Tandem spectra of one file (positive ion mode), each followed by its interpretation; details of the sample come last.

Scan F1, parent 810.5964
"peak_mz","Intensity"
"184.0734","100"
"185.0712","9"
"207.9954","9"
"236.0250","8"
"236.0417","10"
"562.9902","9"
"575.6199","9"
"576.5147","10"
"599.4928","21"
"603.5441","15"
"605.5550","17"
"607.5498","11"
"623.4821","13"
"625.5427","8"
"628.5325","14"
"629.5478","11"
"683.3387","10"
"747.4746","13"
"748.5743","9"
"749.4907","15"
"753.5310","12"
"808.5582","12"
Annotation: Fragments are those of a phosphatidylcholine. Mass fits PC 38:4, C46H84NO8P, as [M+H]+. Eluted at 570 s.
Fragment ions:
184.0734: C5H15NO4P+
605.5550: C42H71NO+•
623.4821: C37H68O5P+
629.5478: C41H73O4+
753.5310: C42H76NO8P+•

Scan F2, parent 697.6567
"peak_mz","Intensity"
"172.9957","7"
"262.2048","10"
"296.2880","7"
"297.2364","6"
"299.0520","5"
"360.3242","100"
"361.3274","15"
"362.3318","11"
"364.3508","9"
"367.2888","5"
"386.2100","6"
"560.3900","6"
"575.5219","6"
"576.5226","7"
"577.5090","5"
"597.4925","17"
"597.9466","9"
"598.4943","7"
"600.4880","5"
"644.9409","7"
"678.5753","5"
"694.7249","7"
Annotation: Ion formula C44H86N2NaO2+; adduct and structure open. This ion alone may not settle the call. Eluted at 556 s.

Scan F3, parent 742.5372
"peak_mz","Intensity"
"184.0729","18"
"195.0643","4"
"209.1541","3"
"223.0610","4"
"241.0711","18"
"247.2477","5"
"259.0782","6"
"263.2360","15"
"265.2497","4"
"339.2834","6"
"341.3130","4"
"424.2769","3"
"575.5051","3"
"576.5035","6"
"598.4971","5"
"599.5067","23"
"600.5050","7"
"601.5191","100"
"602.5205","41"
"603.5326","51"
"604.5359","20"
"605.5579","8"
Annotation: Ion formula C41H77NO8P+; adduct and structure open. Likely class: Glycerophospholipids. Eluted at 567 s.
Fragment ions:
184.0729: C5H15NO4P+
263.2360: C18H31O+
598.4971: C35H69NO4P+
601.5191: C39H69O4+
603.5326: C39H71O4+

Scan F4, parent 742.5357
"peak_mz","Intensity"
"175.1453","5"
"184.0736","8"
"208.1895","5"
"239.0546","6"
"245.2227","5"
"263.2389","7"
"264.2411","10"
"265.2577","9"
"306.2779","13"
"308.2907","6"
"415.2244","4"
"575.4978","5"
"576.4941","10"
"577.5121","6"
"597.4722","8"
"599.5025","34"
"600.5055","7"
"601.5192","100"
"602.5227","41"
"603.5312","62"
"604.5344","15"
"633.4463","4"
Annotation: Ion formula C41H77NO8P+; adduct and structure open. Likely class: Glycerophospholipids. Eluted at 531 s.
Fragment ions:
184.0736: C5H15NO4P+
306.2779: C20H36NO+
599.5025: C39H67O4+
601.5192: C39H69O4+
603.5312: C39H71O4+

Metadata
Mass spectrometer: maXis
Sample: run type: blank; method: C18 reversed phase, ESI, maXis Q-TOF
Project: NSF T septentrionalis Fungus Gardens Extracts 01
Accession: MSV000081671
